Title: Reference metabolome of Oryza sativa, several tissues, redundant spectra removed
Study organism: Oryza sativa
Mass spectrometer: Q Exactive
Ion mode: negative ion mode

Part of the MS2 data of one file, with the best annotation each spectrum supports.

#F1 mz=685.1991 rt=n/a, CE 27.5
strong (>30%): 160.017 175.040 [C10H7O3-] 685.199 [C30H37O18- (precursor)]
medium (5-30%): 59.014 [C2H3O2-] 132.022 134.037 193.050 [C10H9O4-]
weak (<5%): 341.109 625.177 643.188 [C28H35O17- (loss of C2H2O)]
Best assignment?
C30H37O18-; most likely C30H38O18 as [M-H]-. No structure assigned. Class: Carboxylic acids and derivatives. Estimated probability 0.99.

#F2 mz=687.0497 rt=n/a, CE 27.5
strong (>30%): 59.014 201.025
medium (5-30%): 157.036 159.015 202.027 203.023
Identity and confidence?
No confident match or formula.

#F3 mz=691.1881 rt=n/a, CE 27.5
strong (>30%): 243.029 [C13H7O5-] 367.082 [C20H15O7-] 647.198 [C31H35O15- (loss of CO2)] 691.188 [C32H35O17- (precursor)]
medium (5-30%): 59.014 [C2H3O2-] 229.015 281.082 [C17H13O4-] 282.089 [C17H14O4-•] 295.096 326.079 [C18H14O6-•]
What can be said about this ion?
C32H35O17-; most likely C32H36O17 as [M-H]-. No structure assigned. Estimated probability 0.96.

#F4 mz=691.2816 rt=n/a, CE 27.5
strong (>30%): 59.014 [C2H3O2-] 101.024 [C4H5O3-] 547.240 [C25H39O13-] 691.282 [C31H47O17- (precursor)]
medium (5-30%): 71.014 [C3H3O2-] 89.024 [C3H5O3-] 113.024 [C5H5O3-] 153.092 205.123 223.134 [C13H19O3-]
Identity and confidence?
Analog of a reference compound (C=CC(C)(CCC=C(C)C(=O)OC)OC1OC(COC(=O)CC(C)(O)CC(=O)O)C(OC2OC(CO)C(O)C(O)C2O)C(O)C1O); mass difference +26.0157, +C2H2. Likely C31H48O17, observed as [M-H]-. The formula is firmer than the structure.

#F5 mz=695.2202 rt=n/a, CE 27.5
strong (>30%): 160.017 175.040 [C10H7O3-] 471.151 [C21H27O12-] 695.217 [C32H39O17- (precursor)]
medium (5-30%): 134.037 [C8H6O2-•] 149.024 [C8H5O3-] 164.048 [C9H8O3-•] 193.051 [C10H9O4-] 205.050 223.061 [C11H11O5-]
Best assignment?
The ion is C32H39O17-. Estimated probability 0.98.

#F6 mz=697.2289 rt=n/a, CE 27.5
strong (>30%): 119.050 [C8H7O-] 145.029 [C9H5O2-] 163.040 [C9H7O3-] 697.229 [C39H37O12- (precursor)]
medium (5-30%): 117.035 [C8H5O-] 135.045 [C8H7O2-] 321.077 [C19H13O5-]
weak (<5%): 107.050 337.072 [C19H13O6-] 367.119
Annotation?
C39H37O12-; most likely C39H38O12 as [M-H]-. No structure assigned. Class: Furanoid lignans. Estimated probability 0.96.
Candidates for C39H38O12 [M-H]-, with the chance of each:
- 19% Dadahol A, COc1cc(C(O)C(COC(=O)C=Cc2ccc(O)cc2)Oc2c(OC)cc(C=CCOC(=O)C=Cc3ccc(O)cc3)cc2OC)ccc1O
- 81% something else

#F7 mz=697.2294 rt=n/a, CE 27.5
strong (>30%): 119.050 [C8H7O-] 163.040 [C9H7O3-] 697.229 [C39H37O12- (precursor)]
medium (5-30%): 117.035 [C8H5O-] 145.029 [C9H5O2-]
weak (<5%): 121.029 162.033 217.003 551.189
Which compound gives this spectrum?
C39H37O12-; most likely C39H38O12 as [M-H]-. No structure assigned. Estimated probability 0.98.
Candidates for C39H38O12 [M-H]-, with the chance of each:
- 19% Dadahol A, COc1cc(C(O)C(COC(=O)C=Cc2ccc(O)cc2)Oc2c(OC)cc(C=CCOC(=O)C=Cc3ccc(O)cc3)cc2OC)ccc1O
- 81% something else

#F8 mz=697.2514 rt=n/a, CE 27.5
strong (>30%): 175.040 [C10H7O3-] 697.252 [C36H41O14- (precursor)]
medium (5-30%): 134.037 [C8H6O2-•] 160.017 175.076 [C11H11O2-] 178.064 193.051 [C10H9O4-] 329.140 [C19H21O5-] 337.093 [C16H17O8-] 667.240 [C35H39O13- (loss of CH2O)]
Identity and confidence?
C36H41O14-; most likely C36H42O14 as [M-H]-. No structure assigned. Class: Lignan glycosides. Estimated probability 0.97.

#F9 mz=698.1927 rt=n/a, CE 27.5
strong (>30%): 162.019
medium (5-30%): 106.030 [C6H4NO-] 134.025 [C7H4NO2-] 160.040 [C9H6NO2-] 169.050 [C8H9O4-] 475.143 535.166 [C22H31O15-] 698.193 [C30H36NO18- (precursor)]
weak (<5%): 204.030 [C10H6NO4-] 680.181 [C30H34NO17- (loss of H2O)]
Identity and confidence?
C30H36NO18- fits the precursor and fragments; [M-H]- of C30H37NO18. Structure not assigned.

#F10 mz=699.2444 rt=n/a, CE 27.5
strong (>30%): 119.050 [C8H7O-] 135.045 [C8H7O2-] 163.040 [C9H7O3-] 699.243 [C39H39O12- (precursor)]
medium (5-30%): 107.050 [C7H7O-] 145.030 [C9H5O2-] 323.090 339.088 [C19H15O6-] 354.112 369.136
Annotation?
C39H39O12-; most likely C39H40O12 as [M-H]-. No structure assigned. Estimated probability 0.97.

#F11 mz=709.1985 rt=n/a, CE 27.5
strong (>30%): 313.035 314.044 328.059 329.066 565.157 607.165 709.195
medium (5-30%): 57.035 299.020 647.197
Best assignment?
No confident match or formula.

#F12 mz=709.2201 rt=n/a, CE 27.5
strong (>30%): 205.051 [C11H9O4-] 223.061 [C11H11O5-] 709.220 [C29H41O20- (precursor)]
medium (5-30%): 59.014 [C2H3O2-] 71.014 [C3H3O2-] 89.024 [C3H5O3-] 101.024 [C4H5O3-] 113.024 [C5H5O3-] 164.048 [C9H8O3-•] 190.027 [C10H6O4-•]
Annotation?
C29H41O20-; most likely C29H42O20 as [M-H]-. No structure assigned. Estimated probability 0.98.
Candidates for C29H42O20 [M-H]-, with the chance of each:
- 5% COc1cc(C=CC(=O)OCC2OC(OC3(CO)OC(CO)C(O)C3O)C(O)C(O)C2OC2OC(CO)C(O)C(O)C2O)cc(OC)c1O
- 4% COc1cc(C=CC(=O)OCC2OC(OC3(CO)OC(CO)C(O)C3O)C(O)C(OC3OC(CO)C(O)C(O)C3O)C2O)cc(OC)c1O
- 3% COc1cc(C=CC(=O)OCC2OC(OCC3OC(OC4(CO)OC(CO)C(O)C4O)C(O)C(O)C3O)C(O)C(O)C2O)cc(OC)c1O (in silico)
- 88% something else

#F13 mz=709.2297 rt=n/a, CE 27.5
strong (>30%): 119.050 [C8H7O-] 145.030 [C9H5O2-] 163.040 [C9H7O3-] 199.040 [C12H7O3-] 279.066 [C17H11O4-] 353.103 [C20H17O6-] 709.230 [C40H37O12- (precursor)]
medium (5-30%): 143.050 [C10H7O-] 263.071 [C17H11O3-] 294.090 [C18H14O4-•]
What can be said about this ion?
C40H37O12-; most likely C40H38O12 as [M-H]-. No structure assigned. Estimated probability 0.94.

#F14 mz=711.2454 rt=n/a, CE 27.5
strong (>30%): 119.050 [C8H7O-] 163.040 [C9H7O3-] 315.088 [C17H15O6-] 711.245 [C40H39O12- (precursor)]
medium (5-30%): 120.054 121.029 [C7H5O2-] 145.029 [C9H5O2-] 162.032 300.064 [C16H12O6-•] 330.111
Identity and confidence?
C40H39O12-; most likely C40H40O12 as [M-H]-. No structure assigned. Estimated probability 0.95.

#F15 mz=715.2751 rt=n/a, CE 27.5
strong (>30%): 323.129 [C20H19O4-] 637.244 [C38H37O9- (loss of C2H6O3)] 667.254 [C39H39O10- (loss of CH4O2)] 679.254 [C40H39O10- (loss of 2 H2O)]
medium (5-30%): 119.050 [C8H7O-] 163.040 [C9H7O3-] 309.114 [C19H17O4-] 625.249 655.257 [C38H39O10- (loss of C2H4O2)] 685.264 [C39H41O11- (loss of CH2O)]
Which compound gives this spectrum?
The ion is C40H43O12-. Estimated probability 0.98.

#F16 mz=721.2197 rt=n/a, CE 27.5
strong (>30%): 160.016 175.040 [C10H7O3-] 721.221 [C30H41O20- (precursor)]
medium (5-30%): 59.014 [C2H3O2-] 71.014 [C3H3O2-] 89.024 [C3H5O3-] 101.025 [C4H5O3-] 113.024 [C5H5O3-] 162.020 193.050 [C10H9O4-]
Identity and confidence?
C30H41O20-; most likely C30H42O20 as [M-H]-. No structure assigned. Estimated probability 0.99.
Candidates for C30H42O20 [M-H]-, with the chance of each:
- 4% COc1cc(C=CC(=O)OC2C(O)C(CO)OC2(CO)OC2OC(CO)C(OC3OC(CO)C(O)C(O)C3O)C(O)C2OC(C)=O)ccc1O (in silico)
- 3% COc1cc(C=CC(=O)OC2C(O)C(CO)OC2(CO)OC2OC(CO)C(OC3OC(CO)C(O)C(O)C3O)C(OC(C)=O)C2O)ccc1O (in silico)
- 3% COc1cc(C=CC(=O)OC2C(O)C(CO)OC2(CO)OC2OC(COC(C)=O)C(OC3OC(CO)C(O)C(O)C3O)C(O)C2O)ccc1O (in silico)
- 3% COc1cc(C=CC(=O)OC2C(O)C(CO)OC2(COC(C)=O)OC2OC(CO)C(O)C(OC3OC(CO)C(O)C(O)C3O)C2O)ccc1O (in silico)
- 87% something else

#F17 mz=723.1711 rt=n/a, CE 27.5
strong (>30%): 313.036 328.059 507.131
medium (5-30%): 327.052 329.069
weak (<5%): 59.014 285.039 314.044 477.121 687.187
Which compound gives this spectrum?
Not annotated.

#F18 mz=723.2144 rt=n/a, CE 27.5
strong (>30%): 175.040 [C10H7O3-] 190.027 [C10H6O4-•] 205.051 [C11H9O4-] 723.214 [C33H39O18- (precursor)]
medium (5-30%): 134.037 [C8H6O2-•] 160.016 175.004 193.051 [C10H9O4-] 235.061 [C12H11O5-] 517.156 [C22H29O14-]
Annotation?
C33H39O18-; most likely C33H40O18 as [M-H]-. No structure assigned. Estimated probability 0.98.

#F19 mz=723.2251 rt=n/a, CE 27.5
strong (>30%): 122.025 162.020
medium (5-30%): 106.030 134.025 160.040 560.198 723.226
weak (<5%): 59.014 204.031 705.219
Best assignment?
Unknown.

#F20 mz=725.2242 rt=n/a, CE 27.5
strong (>30%): 117.035 [C8H5O-] 118.042 [C8H6O-•] 119.050 [C8H7O-] 121.029 [C7H5O2-] 145.029 [C9H5O2-] 162.032 [C9H6O3-•] 163.040 [C9H7O3-] 725.225 [C40H37O13- (precursor)]
medium (5-30%): 369.098 [C20H17O7-] 561.176 [C31H29O10-]
What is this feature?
The ion is C40H37O13-. Estimated probability 0.99.
